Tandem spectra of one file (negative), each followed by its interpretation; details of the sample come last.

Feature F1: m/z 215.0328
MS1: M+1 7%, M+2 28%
78.9587 100 O3P- loss of C5H12O4
96.9693 27 H2O4P- loss of C5H10O3
125.8729 25
140.0116 11
215.0323 11 C5H12O7P- (precursor)
59.0136 10 C2H3O2- loss of C3H9O5P
89.0240 7 C3H5O3- loss of C2H7O4P
71.0134 6 C3H3O2- loss of C2H9O5P
94.9247 5
116.9280 4
Likely formula C5H13O7P ([M-H]-, ion C5H12O7P-). Estimated probability 0.96. Retention time: 45 s. CE 35.
Possible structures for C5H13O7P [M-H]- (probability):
2-C-Methylerythritol 4-phosphate, CC(O)(CO)C(O)COP(=O)(O)O, p=30%
1-hydroxy-pentane-3,4-diol-5-phosphate, O=P(O)(O)OCC(O)C(O)CCO, p=8%
[2-hydroxy-3-(2-hydroxyethoxy)propyl] dihydrogen phosphate, O=P(O)(O)OCC(O)COCCO, p=7%
2,3-dihydroxypropyl 2-hydroxyethyl hydrogen phosphate, O=P(O)(OCCO)OCC(O)CO, p=5%
none of these, p=50%

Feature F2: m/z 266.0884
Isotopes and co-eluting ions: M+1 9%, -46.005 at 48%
133.0139 100 C4H5O5- loss of C5H11NO3
115.0034 76 C4H3O4- loss of C5H13NO4
219.8452 46
59.0136 45 C2H3O2-
71.0133 31 C3H3O2- loss of C6H13NO6
119.0343 21 C4H7O4- loss of C5H9NO4
101.0239 21 C4H5O3- loss of C5H11NO5
89.0239 13 C3H5O3- loss of C6H11NO5
184.8757 12
100.0400 11 C4H6NO2- loss of C5H10O6
The ion is C9H16NO8-. Likely class: Organooxygen compounds. Estimated probability 1.00. Retention time: 53 s. CE 35.

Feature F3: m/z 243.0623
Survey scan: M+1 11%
153.0303 100 C6H5N2O3- loss of C3H6O3
61.9879 38
146.9607 36
174.9559 29
122.8936 28
243.0612 12 C9H11N2O6- (precursor)
110.0242 12 C5H4NO2- loss of C4H7NO4
118.9657 11
183.0408 11 C7H7N2O4- loss of C2H4O2
159.1620 10
The ion is C9H11N2O6-. Estimated probability 1.00. Retention time: 72 s. CE 35.

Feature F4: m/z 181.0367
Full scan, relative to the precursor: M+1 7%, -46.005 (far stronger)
135.0309 100 C5H3N4O- loss of CH2O2
92.0251 55 C4H2N3- loss of C2H3NO3
65.0142 6 C3HN2- loss of C3H4N2O3
The ion is C6H5N4O3-. Estimated probability 0.98. Retention time: 107 s. CE 35.

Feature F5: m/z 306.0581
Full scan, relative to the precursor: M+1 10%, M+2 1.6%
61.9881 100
Level 4: C9H12N3O9-. Retention time: 158 s. CE 35.

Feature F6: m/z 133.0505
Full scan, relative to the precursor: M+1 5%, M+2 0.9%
71.0136 100 C3H3O2- loss of C2H6O2
133.0504 61 C5H9O4- (precursor)
89.0240 38 C3H5O3- loss of C2H4O
111.9793 11
87.0447 11 C4H7O2- loss of CH2O2
95.0752 8
The ion is C5H9O4-. Estimated probability 0.96. Retention time: 177 s. CE 35.

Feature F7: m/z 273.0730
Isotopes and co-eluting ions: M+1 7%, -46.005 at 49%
227.0671 100 C9H11N2O5- loss of CH2O2
184.0613 48 C8H10NO4- loss of C2H3NO3
195.8309 28
94.0291 26 C5H4NO- loss of C5H9NO6
240.2704 23
173.2255 23
118.9506 22
56.9846 22
97.9103 20
111.9817 19
The ion is C10H13N2O7-. Estimated probability 0.97. Retention time: 218 s. CE 35.

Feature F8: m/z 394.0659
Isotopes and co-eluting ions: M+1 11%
78.9587 100 O3P-
394.0651 68 C12H17N3O10P- (precursor)
96.9694 66 H2O4P-
99.0082 33 C4H3O3-
146.9381 23
82.0406 22 C3H4N3-
182.0567 20 C7H8N3O3-
211.0011 17 C5H8O7P- loss of C7H9N3O3
150.9795 13 C3H4O5P-
67.0067 11 C3HNO-•
Likely formula C12H18N3O10P ([M-H]-, ion C12H17N3O10P-). Likely class: Organooxygen compounds. Estimated probability 0.95. Retention time: 227 s. CE 35.
Possible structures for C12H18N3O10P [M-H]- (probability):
O=C(O)CCC(=O)Nc1cncn1C1OC(COP(=O)(O)O)C(O)C1O (in silico), p=18%
none of these, p=82%

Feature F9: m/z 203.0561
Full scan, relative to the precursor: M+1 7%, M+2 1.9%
97.0654 100 C6H9O- loss of C2H2O5
59.0135 83 C2H3O2- loss of C6H8O4
57.0342 77 C3H5O- loss of C5H6O5
141.0560 66 C7H9O3- loss of CH2O3
69.0342 66 C4H5O- loss of C4H6O5
203.0561 59 C8H11O6- (precursor)
131.0345 58 C5H7O4- loss of C3H4O2
123.0448 50 C7H7O2- loss of CH4O4
99.0442 44 C5H7O2- loss of C3H4O4
113.1099 41
Likely formula C8H12O6 ([M-H]-, ion C8H11O6-). Estimated probability 0.95. Retention time: 246 s. CE 35.
Possible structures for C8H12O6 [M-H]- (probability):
pentane-1,3,5-tricarboxylic acid, O=C(O)CCC(CCC(=O)O)C(=O)O, p=11%
none of these, p=89%

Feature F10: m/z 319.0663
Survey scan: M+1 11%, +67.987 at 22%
135.0309 100 C5H3N4O- loss of C6H9NaO5
61.9881 92
251.0784 81 C10H11N4O4- loss of CHNaO2
150.0038 14 C3H4NO6- loss of C8H8N3Na
161.0463 14
149.9828 11
145.9295 11
117.1237 11
198.8392 10
149.9764 10
The ion is C11H12N4NaO6-. Likely class: Purine nucleosides. Another ion of the same compound would help confirm this. Estimated probability 0.98. Retention time: 249 s. CE 35.

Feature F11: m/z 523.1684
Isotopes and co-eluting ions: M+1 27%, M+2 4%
128.0350 100 C5H6NO3-
523.1677 46 C22H27N4O11- (precursor)
146.0456 28 C5H8NO4-
505.1579 10 C22H25N4O10- loss of H2O
102.0557 10 C4H8NO2-
257.0770 9 C10H13N2O6-
239.0669 8 C10H11N2O5-
275.0884 8 C10H15N2O7-
136.0402 8 C7H6NO2-
247.0719 6 C12H11N2O4-
Likely formula C22H28N4O11 ([M-H]-, ion C22H27N4O11-). Estimated probability 0.93. Retention time: 282 s. CE 35.
Possible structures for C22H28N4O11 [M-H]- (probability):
Nc1ccc(C(=O)NC(CCC(=O)NC(CCC(=O)NC(CCC(=O)O)C(=O)O)C(=O)O)C(=O)O)cc1, p=49%
Nc1ccc(C(=O)NC(CCC(=O)O)C(=O)NC(CCC(=O)O)C(=O)NC(CCC(=O)O)C(=O)O)cc1, p=3%
none of these, p=48%

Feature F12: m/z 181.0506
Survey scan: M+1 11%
135.0448 100 C8H7O2- loss of CH2O2
163.0398 87 C9H7O3- loss of H2O
119.0499 67 C8H7O- loss of CH2O3
112.9853 59
72.9928 42 C2HO3- loss of C7H8O
181.0502 40 C9H9O4- (precursor)
134.0369 31 C8H6O2-•
136.9832 28
92.9933 27
92.9196 12
The ion is C9H9O4-. Likely class: Phenylpropanoic acids. Estimated probability 1.00. Retention time: 331 s. CE 35.

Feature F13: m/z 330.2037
286.1768 100 C13H24N3O4- loss of C2H4O
130.0868 74 C6H12NO2-
242.1864 40 C12H24N3O2- loss of C3H4O3
192.1706 32 C8H22N3O2- loss of C7H6O3
143.1190 29 C7H15N2O- loss of C8H13NO4
306.8102 28
141.9246 26
242.8799 26
Likely formula C15H29N3O5 ([M-H]-, ion C15H28N3O5-). Likely class: Polypeptides. Estimated probability 0.99. Retention time: 429 s. CE 35.
Possible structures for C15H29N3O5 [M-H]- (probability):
Val-Thr-Ile, CCC(C)C(NC(=O)C(NC(=O)C(N)C(C)C)C(C)O)C(=O)O, p=24%
Val-Thr-Leu, CC(C)CC(NC(=O)C(NC(=O)C(N)C(C)C)C(C)O)C(=O)O, p=8%
Thr-Val-Leu, CC(C)CC(NC(=O)C(NC(=O)C(N)C(C)O)C(C)C)C(=O)O, p=6%
none of these, p=62%

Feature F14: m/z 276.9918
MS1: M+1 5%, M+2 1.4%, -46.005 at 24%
192.9892 100 C5H2F4NaO2- loss of CH2F2O2
212.9952 25 C5H3F5NaO2- loss of CHFO2
168.9892 6 C3H2F4NaO2- loss of C3H2F2O2
61.9880 4
209.0797 4
The ion is C6H4F6NaO4-. Another ion of the same compound would help confirm this. Estimated probability 0.96. Retention time: 507 s. CE 35.

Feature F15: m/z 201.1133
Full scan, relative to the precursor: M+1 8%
139.1127 100 C9H15O- loss of CH2O3
201.1129 51 C10H17O4- (precursor)
116.9282 27
183.1024 25 C10H15O3- loss of H2O
125.8728 18
Likely formula C10H18O4 ([M-H]-, ion C10H17O4-). Likely class: Fatty Acyls. Estimated probability 0.99. Retention time: 528 s. CE 35.

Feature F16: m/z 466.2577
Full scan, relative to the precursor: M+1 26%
269.2120 100 C16H29O3- loss of C5H12NO5P
59.0136 56 C2H3O2-
466.2571 34 C21H41NO8P- (precursor)
196.0378 16 C5H11NO5P-
78.9586 14 O3P-
180.9894 9
445.9694 8
214.0490 8 C5H13NO6P-
228.7994 7
360.9018 7
The ion is C21H41NO8P-. Likely class: Glycerophospholipids. Estimated probability 0.98. Retention time: 614 s. CE 35.

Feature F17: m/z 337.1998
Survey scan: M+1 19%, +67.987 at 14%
59.0136 100 C2H3O2-
269.2123 93 C16H29O3- loss of CHNaO2
293.2849 40
232.9843 25
96.9595 25
238.8779 17
101.8557 14
The ion is C17H30NaO5-. Another ion of the same compound would help confirm this. Estimated probability 0.93. Retention time: 643 s. CE 35.

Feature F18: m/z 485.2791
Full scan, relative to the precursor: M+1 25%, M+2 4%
485.2787 100 C22H45O9S- (precursor)
96.9597 26 HO4S-
340.9823 3
122.9753 2 C2H3O4S-
79.9567 1
436.7062 1
316.9838 1
452.3982 1
57.9351 1
Likely formula C22H46O9S ([M-H]-, ion C22H45O9S-). Likely class: Organic sulfuric acids and derivatives. Estimated probability 0.99. Retention time: 662 s. CE 35.
Possible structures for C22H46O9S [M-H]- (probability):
C12-alkyl-5-ethoxy-sulfate, CCCCCCCCCCCCOCCOCCOCCOCCOCCOS(=O)(=O)O, p=44%
none of these, p=56%

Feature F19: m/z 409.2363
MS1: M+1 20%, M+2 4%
152.9955 100 C3H6O5P-
78.9588 40 O3P-
409.2358 12 C19H38O7P- (precursor)
304.9833 7
The ion is C19H38O7P-. Likely class: Glycerophospholipids. May be an in-source fragment. Estimated probability 1.00. Retention time: 685 s. CE 35.

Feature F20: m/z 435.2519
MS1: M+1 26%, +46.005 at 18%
152.9956 100 C3H6O5P-
78.9588 33 O3P-
435.2510 14 C21H40O7P- (precursor)
Lipid LPA 18:1 (C21H41O7P, [M-H]-); chains and positions are not fixed. Estimated probability 1.00. Retention time: 698 s. CE 35.

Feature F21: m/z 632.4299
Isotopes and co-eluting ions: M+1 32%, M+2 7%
253.2171 100 C16H29O2-
199.1701 55 C12H23O2-
632.4290 24 C33H63NO8P- (precursor)
174.9559 8
304.9135 7
Lipid: PE 12:0_16:1 (C33H64NO8P, [M-H]-). Retention time: 710 s. CE 35.

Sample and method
Source: Vibrio cholerae
MS platform: Thermo Fusion Orbitrap
Sample: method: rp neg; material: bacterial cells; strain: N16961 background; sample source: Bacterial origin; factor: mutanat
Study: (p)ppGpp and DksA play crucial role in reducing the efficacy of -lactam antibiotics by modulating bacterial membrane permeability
